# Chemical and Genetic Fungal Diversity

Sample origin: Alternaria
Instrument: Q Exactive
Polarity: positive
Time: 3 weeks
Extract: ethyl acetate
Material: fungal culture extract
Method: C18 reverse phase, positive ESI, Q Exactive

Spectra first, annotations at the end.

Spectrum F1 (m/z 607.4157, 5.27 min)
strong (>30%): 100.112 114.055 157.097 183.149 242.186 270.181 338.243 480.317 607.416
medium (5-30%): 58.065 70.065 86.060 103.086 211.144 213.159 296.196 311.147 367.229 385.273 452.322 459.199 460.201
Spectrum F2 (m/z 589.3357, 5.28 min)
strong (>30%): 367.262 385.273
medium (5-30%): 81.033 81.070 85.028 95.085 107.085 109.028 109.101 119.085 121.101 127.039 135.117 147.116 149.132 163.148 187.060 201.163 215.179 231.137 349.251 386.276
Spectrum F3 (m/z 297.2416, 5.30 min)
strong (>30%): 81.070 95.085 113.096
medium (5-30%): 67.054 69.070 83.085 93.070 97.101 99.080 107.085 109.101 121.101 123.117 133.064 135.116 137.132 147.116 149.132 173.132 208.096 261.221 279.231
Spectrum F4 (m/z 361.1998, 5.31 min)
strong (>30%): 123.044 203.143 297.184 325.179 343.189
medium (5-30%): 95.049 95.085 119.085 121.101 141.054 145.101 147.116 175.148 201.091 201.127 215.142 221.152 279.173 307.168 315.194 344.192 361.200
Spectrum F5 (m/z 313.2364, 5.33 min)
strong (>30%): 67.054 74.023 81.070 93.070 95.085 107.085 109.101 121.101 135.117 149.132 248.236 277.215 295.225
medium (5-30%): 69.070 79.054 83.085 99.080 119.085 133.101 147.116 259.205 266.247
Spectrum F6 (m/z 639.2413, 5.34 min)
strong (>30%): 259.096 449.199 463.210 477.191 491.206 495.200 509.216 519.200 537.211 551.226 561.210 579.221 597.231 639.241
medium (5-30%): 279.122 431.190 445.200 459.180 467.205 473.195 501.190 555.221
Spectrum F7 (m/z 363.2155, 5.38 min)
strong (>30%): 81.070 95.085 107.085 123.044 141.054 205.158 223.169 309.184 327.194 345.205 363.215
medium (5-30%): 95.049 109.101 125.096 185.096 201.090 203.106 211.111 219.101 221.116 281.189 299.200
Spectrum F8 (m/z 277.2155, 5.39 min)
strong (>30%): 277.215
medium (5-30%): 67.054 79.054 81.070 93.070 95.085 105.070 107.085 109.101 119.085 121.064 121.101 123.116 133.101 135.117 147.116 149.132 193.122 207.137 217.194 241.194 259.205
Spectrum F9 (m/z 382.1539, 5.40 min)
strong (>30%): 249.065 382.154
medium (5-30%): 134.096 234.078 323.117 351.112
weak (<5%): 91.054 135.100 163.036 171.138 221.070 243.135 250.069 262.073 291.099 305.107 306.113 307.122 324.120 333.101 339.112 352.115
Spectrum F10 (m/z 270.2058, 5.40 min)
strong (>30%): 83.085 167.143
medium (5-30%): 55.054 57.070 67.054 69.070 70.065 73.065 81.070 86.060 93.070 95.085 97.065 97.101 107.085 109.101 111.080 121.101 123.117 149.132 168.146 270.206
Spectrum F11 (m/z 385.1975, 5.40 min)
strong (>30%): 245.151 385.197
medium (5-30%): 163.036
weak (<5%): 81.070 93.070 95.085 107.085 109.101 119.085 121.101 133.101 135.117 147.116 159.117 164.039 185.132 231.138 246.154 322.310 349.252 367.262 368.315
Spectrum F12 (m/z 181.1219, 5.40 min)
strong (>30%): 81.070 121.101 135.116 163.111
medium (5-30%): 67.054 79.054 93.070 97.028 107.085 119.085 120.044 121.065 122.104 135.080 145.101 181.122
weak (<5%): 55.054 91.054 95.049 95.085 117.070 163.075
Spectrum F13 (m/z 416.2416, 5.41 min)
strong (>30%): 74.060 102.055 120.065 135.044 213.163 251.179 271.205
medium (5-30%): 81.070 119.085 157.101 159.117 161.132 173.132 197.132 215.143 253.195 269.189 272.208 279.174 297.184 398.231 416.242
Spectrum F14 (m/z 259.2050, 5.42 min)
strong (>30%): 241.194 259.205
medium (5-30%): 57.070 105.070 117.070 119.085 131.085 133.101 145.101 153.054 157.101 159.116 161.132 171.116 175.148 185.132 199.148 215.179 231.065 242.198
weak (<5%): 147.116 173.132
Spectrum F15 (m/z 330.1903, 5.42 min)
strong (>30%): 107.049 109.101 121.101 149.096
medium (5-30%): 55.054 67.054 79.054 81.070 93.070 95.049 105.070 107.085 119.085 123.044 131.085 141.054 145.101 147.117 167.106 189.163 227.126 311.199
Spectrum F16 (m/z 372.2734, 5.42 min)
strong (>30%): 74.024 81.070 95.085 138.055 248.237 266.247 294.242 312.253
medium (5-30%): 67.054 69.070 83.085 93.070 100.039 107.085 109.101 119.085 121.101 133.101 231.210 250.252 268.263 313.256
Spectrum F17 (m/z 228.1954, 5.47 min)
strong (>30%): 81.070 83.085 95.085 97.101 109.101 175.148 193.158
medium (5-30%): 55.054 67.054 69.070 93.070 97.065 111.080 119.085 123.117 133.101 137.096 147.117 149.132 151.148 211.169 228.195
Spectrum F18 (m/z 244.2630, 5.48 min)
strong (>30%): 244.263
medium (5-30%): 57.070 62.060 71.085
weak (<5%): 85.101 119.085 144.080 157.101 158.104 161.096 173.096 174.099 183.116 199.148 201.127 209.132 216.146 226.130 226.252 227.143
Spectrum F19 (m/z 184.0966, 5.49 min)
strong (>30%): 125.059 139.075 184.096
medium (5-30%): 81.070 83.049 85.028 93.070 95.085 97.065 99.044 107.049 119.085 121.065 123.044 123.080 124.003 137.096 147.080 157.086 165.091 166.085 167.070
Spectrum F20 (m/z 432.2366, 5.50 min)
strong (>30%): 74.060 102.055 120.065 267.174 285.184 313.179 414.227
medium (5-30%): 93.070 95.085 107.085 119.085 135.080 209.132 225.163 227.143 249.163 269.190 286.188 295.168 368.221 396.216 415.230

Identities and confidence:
F1 (607.4157): Ion C31H55N6O6+, likely [M+H]+ of C31H54N6O6; structure open.
Annotated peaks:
  58.065 = C3H8N+
  70.065 = C4H8N+
  86.060 = C4H8NO+
  100.112 = C6H14N+
  103.086 = C4H11N2O+
  114.055 = C5H8NO2+
  157.097 = C7H13N2O2+
  183.149 = C10H19N2O+
  211.144 = C11H19N2O2+
  213.159 = C11H21N2O2+
  242.186 = C12H24N3O2+
  270.181 = C13H24N3O3+
  296.196 = C15H26N3O3+
  311.147 = C14H21N3O5+•
  338.243 = C18H32N3O3+
  367.229 = C13H31N6O6+
  385.273 = C25H37O3+
  452.322 = C23H42N5O4+
  480.317 = C24H42N5O5+
  607.416 = C31H55N6O6+ (precursor)
F2 (589.3357): Ion C33H49O9+, likely [M+H]+ of C33H48O9; structure open.
Annotated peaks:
  81.033 = C5H5O+
  81.070 = C6H9+
  85.028 = C4H5O2+
  95.085 = C7H11+
  107.085 = C8H11+
  109.028 = C6H5O2+
  109.101 = C8H13+
  119.085 = C9H11+
  127.039 = C6H7O3+
  135.117 = C10H15+
  147.116 = C11H15+
  149.132 = C11H17+
  163.148 = C12H19+
  187.060 = C8H11O5+
  201.163 = C15H21+
  215.179 = C16H23+
  231.137 = C15H19O2+
  349.251 = C25H33O+
  367.262 = C25H35O2+
  385.273 = C25H37O3+
F3 (297.2416): Composition C18H33O3+; not identified further.
Annotated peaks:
  67.054 = C5H7+
  69.070 = C5H9+
  81.070 = C6H9+
  83.085 = C6H11+
  93.070 = C7H9+
  95.085 = C7H11+
  97.101 = C7H13+
  99.080 = C6H11O+
  107.085 = C8H11+
  109.101 = C8H13+
  113.096 = C7H13O+
  123.117 = C9H15+
  133.064 = C9H9O+
  135.116 = C10H15+
  137.132 = C10H17+
  147.116 = C11H15+
  149.132 = C11H17+
  261.221 = C18H29O+
  279.231 = C18H31O2+
F4 (361.1998): Composition C21H29O5+; not identified further. (p = 1.00).
Annotated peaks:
  95.049 = C6H7O+
  95.085 = C7H11+
  119.085 = C9H11+
  123.044 = C7H7O2+
  141.054 = C7H9O3+
  145.101 = C11H13+
  147.116 = C11H15+
  175.148 = C13H19+
  201.091 = C13H13O2+
  201.127 = C14H17O+
  203.143 = C14H19O+
  215.142 = C15H19O+
  221.152 = C14H21O2+
  279.173 = C20H23O+
  297.184 = C20H25O2+
  307.168 = C21H23O2+
  325.179 = C21H25O3+
  343.189 = C21H27O4+
  361.200 = C21H29O5+ (precursor)
F5 (313.2364): Composition C18H33O4+; not identified further. (p = 1.00).
Annotated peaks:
  67.054 = C5H7+
  69.070 = C5H9+
  79.054 = C6H7+
  81.070 = C6H9+
  83.085 = C6H11+
  93.070 = C7H9+
  95.085 = C7H11+
  99.080 = C6H11O+
  107.085 = C8H11+
  109.101 = C8H13+
  119.085 = C9H11+
  133.101 = C10H13+
  135.117 = C10H15+
  147.116 = C11H15+
  149.132 = C11H17+
  259.205 = C18H27O+
  277.215 = C18H29O2+
  295.225 = C18H31O3+
F6 (639.2413): C34H38O12, [M+H]+: C1(C)(OC(C)=O)C(=O)C2=COC3(CCCC(C)O3)CC2C(=C2C(=O)C(C)(OC(C)=O)C(=O)C3=COC4(C=C32)CCCC(C)O4)C1=O or an isomer (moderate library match).
Annotated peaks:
  259.096 = C15H15O4+
  431.190 = C20H31O10+
  463.210 = C28H31O6+
  467.205 = C27H31O7+
  473.195 = C29H29O6+
  477.191 = C28H29O7+
  491.206 = C29H31O7+
  495.200 = C28H31O8+
  501.190 = C30H29O7+
  509.216 = C29H33O8+
  519.200 = C30H31O8+
  537.211 = C30H33O9+
  551.226 = C31H35O9+
  555.221 = C30H35O10+
  561.210 = C32H33O9+
  579.221 = C32H35O10+
  597.231 = C32H37O11+
  639.241 = C34H39O12+ (precursor)
F7 (363.2155): Ion C21H31O5+, likely [M+H]+ of C21H30O5; structure open. Class: Prenol lipids.
Chance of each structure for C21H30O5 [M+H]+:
  Tricycloalternarene K, CC(CCCC(C)C1=CCC2(C)OC3=C(CC12)C(=O)CCC3O)C(=O)O: 8%
  CC(CCCC(C)C1=CCC2(C)OC3=C(CC12)C(=O)C(O)CC3)C(=O)O: 4%
  CC(C=O)=CCCC(C)C1=CCC(C)(O)C1CC1=C(O)CCC(O)C1=O: 3%
  none of these: 85%
Annotated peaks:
  81.070 = C6H9+
  95.049 = C6H7O+
  95.085 = C7H11+
  107.085 = C8H11+
  109.101 = C8H13+
  123.044 = C7H7O2+
  125.096 = C8H13O+
  141.054 = C7H9O3+
  185.096 = C13H13O+
  201.090 = C13H13O2+
  203.106 = C13H15O2+
  205.158 = C14H21O+
  219.101 = C13H15O3+
  221.116 = C13H17O3+
  223.169 = C14H23O2+
  281.189 = C20H25O+
  299.200 = C20H27O2+
  309.184 = C21H25O2+
  327.194 = C21H27O3+
  345.205 = C21H29O4+
  363.215 = C21H31O5+ (precursor)
F8 (277.2155): Composition C18H29O2+; not identified further. (p = 1.00).
Annotated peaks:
  67.054 = C5H7+
  79.054 = C6H7+
  81.070 = C6H9+
  93.070 = C7H9+
  95.085 = C7H11+
  105.070 = C8H9+
  107.085 = C8H11+
  109.101 = C8H13+
  119.085 = C9H11+
  121.064 = C8H9O+
  123.116 = C9H15+
  133.101 = C10H13+
  135.117 = C10H15+
  147.116 = C11H15+
  149.132 = C11H17+
  193.122 = C12H17O2+
  207.137 = C13H19O2+
  217.194 = C16H25+
  241.194 = C18H25+
  259.205 = C18H27O+
  277.215 = C18H29O2+ (precursor)
F9 (382.1539): [M+H]+ of C24H19N3O2. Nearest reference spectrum Benzomalvin-A, CN1C(=O)c2ccccc2-n2c(nc3ccccc3c2=O)C1Cc1ccccc1; the fit is partial, so an isomer is as likely. Belongs to Organoheterocyclic compounds > Pyrimidodiazepines.
Annotated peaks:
  134.096 = C9H12N+
  221.070 = C14H9N2O+
  234.078 = C15H10N2O+•
  249.065 = C15H9N2O2+
  291.099 = C17H13N3O2+•
  305.107 = C22H13N2+
  307.122 = C22H15N2+
  323.117 = C22H15N2O+
  333.101 = C23H13N2O+
  351.112 = C23H15N2O2+
  382.154 = C24H20N3O2+ (precursor)
F10 (270.2058): Composition C15H28NO3+; not identified further.
Annotated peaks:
  55.054 = C4H7+
  57.070 = C4H9+
  67.054 = C5H7+
  69.070 = C5H9+
  70.065 = C4H8N+
  73.065 = C4H9O+
  81.070 = C6H9+
  83.085 = C6H11+
  86.060 = C4H8NO+
  93.070 = C7H9+
  95.085 = C7H11+
  97.065 = C6H9O+
  97.101 = C7H13+
  107.085 = C8H11+
  109.101 = C8H13+
  111.080 = C7H11O+
  123.117 = C9H15+
  149.132 = C11H17+
  167.143 = C11H19O+
  270.206 = C15H28NO3+ (precursor)
F11 (385.1975): Ion C21H30NaO5+, likely [M+Na]+ of C21H30O5; structure open. (p = 0.92).
Annotated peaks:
  163.036 = C7H8NaO3+
  245.151 = C14H22NaO2+
  385.197 = C21H30NaO5+ (precursor)
F12 (181.1219): Ion C11H17O2+, likely [M+H]+ of C11H16O2; structure open.
Annotated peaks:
  67.054 = C5H7+
  79.054 = C6H7+
  81.070 = C6H9+
  93.070 = C7H9+
  97.028 = C5H5O2+
  107.085 = C8H11+
  117.070 = C9H9+
  119.085 = C9H11+
  121.065 = C8H9O+
  135.080 = C9H11O+
  135.116 = C10H15+
  145.101 = C11H13+
  163.111 = C11H15O+
  181.122 = C11H17O2+ (precursor)
F13 (416.2416): Composition C24H34NO5+; not identified further. (p = 0.99).
Annotated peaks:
  74.060 = C3H8NO+
  81.070 = C6H9+
  102.055 = C4H8NO2+
  119.085 = C9H11+
  120.065 = C4H10NO3+
  135.044 = C8H7O2+
  157.101 = C12H13+
  159.117 = C12H15+
  161.132 = C12H17+
  173.132 = C13H17+
  197.132 = C15H17+
  213.163 = C16H21+
  215.143 = C15H19O+
  251.179 = C19H23+
  253.195 = C19H25+
  269.189 = C19H25O+
  271.205 = C19H27O+
  279.174 = C20H23O+
  297.184 = C20H25O2+
  398.231 = C24H32NO4+
  416.242 = C24H34NO5+ (precursor)
F14 (259.2050): Composition C18H27O+; not identified further. Class: Fatty Acyls.
Annotated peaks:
  57.070 = C4H9+
  105.070 = C8H9+
  117.070 = C9H9+
  119.085 = C9H11+
  131.085 = C10H11+
  133.101 = C10H13+
  145.101 = C11H13+
  147.116 = C11H15+
  157.101 = C12H13+
  159.116 = C12H15+
  161.132 = C12H17+
  171.116 = C13H15+
  173.132 = C13H17+
  175.148 = C13H19+
  185.132 = C14H17+
  199.148 = C15H19+
  215.179 = C16H23+
  241.194 = C18H25+
  259.205 = C18H27O+ (precursor)
F15 (330.1903): Ion C16H28NO6+, likely [M+NH4]+ of C16H24O6; structure open. (p = 0.91).
Annotated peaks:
  55.054 = C4H7+
  67.054 = C5H7+
  79.054 = C6H7+
  81.070 = C6H9+
  93.070 = C7H9+
  95.049 = C6H7O+
  105.070 = C8H9+
  107.049 = C7H7O+
  107.085 = C8H11+
  109.101 = C8H13+
  119.085 = C9H11+
  123.044 = C7H7O2+
  131.085 = C10H11+
  141.054 = C7H9O3+
  145.101 = C11H13+
  147.117 = C11H15+
  149.096 = C10H13O+
  167.106 = C10H15O2+
  189.163 = C14H21+
F16 (372.2734): Composition C20H38NO5+; not identified further. Class: Carboxylic acids and derivatives.
Annotated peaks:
  67.054 = C5H7+
  69.070 = C5H9+
  74.024 = C2H4NO2+
  81.070 = C6H9+
  83.085 = C6H11+
  93.070 = C7H9+
  95.085 = C7H11+
  100.039 = C4H6NO2+
  107.085 = C8H11+
  109.101 = C8H13+
  119.085 = C9H11+
  133.101 = C10H13+
  138.055 = C7H8NO2+
  231.210 = C17H27+
  248.237 = C17H30N+
  250.252 = C17H32N+
  266.247 = C17H32NO+
  268.263 = C17H34NO+
  294.242 = C18H32NO2+
  312.253 = C18H34NO3+
F17 (228.1954): Composition C13H26NO2+; not identified further.
Annotated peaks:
  55.054 = C4H7+
  67.054 = C5H7+
  69.070 = C5H9+
  81.070 = C6H9+
  83.085 = C6H11+
  93.070 = C7H9+
  95.085 = C7H11+
  97.065 = C6H9O+
  97.101 = C7H13+
  109.101 = C8H13+
  111.080 = C7H11O+
  119.085 = C9H11+
  123.117 = C9H15+
  133.101 = C10H13+
  147.117 = C11H15+
  149.132 = C11H17+
  151.148 = C11H19+
  175.148 = C13H19+
  193.158 = C13H21O+
  211.169 = C13H23O2+
  228.195 = C13H26NO2+ (precursor)
F18 (244.2630): Ion C15H34NO+, likely [M+H]+ of C15H33NO; structure open.
Chance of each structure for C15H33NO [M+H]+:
  2-(tridecan-2-ylamino)ethanol, CCCCCCCCCCCC(C)NCCO: 15%
  none of these: 85%
Annotated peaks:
  57.070 = C4H9+
  62.060 = C2H8NO+
  71.085 = C5H11+
  85.101 = C6H13+
  244.263 = C15H34NO+ (precursor)
F19 (184.0966): Composition C9H14NO3+; not identified further.
Annotated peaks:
  81.070 = C6H9+
  83.049 = C5H7O+
  85.028 = C4H5O2+
  93.070 = C7H9+
  95.085 = C7H11+
  97.065 = C6H9O+
  99.044 = C5H7O2+
  107.049 = C7H7O+
  121.065 = C8H9O+
  123.044 = C7H7O2+
  123.080 = C8H11O+
  125.059 = C7H9O2+
  139.075 = C8H11O2+
  157.086 = C8H13O3+
  166.085 = C9H12NO2+
  167.070 = C9H11O3+
  184.096 = C9H14NO3+ (precursor)
F20 (432.2366): Composition C24H34NO6+; not identified further.
Annotated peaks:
  74.060 = C3H8NO+
  93.070 = C7H9+
  95.085 = C7H11+
  102.055 = C4H8NO2+
  107.085 = C8H11+
  119.085 = C9H11+
  120.065 = C4H10NO3+
  135.080 = C9H11O+
  209.132 = C16H17+
  225.163 = C17H21+
  227.143 = C16H19O+
  249.163 = C19H21+
  267.174 = C19H23O+
  269.190 = C19H25O+
  285.184 = C19H25O2+
  295.168 = C20H23O2+
  313.179 = C20H25O3+
  368.221 = C23H30NO3+
  396.216 = C24H30NO4+
  414.227 = C24H32NO5+
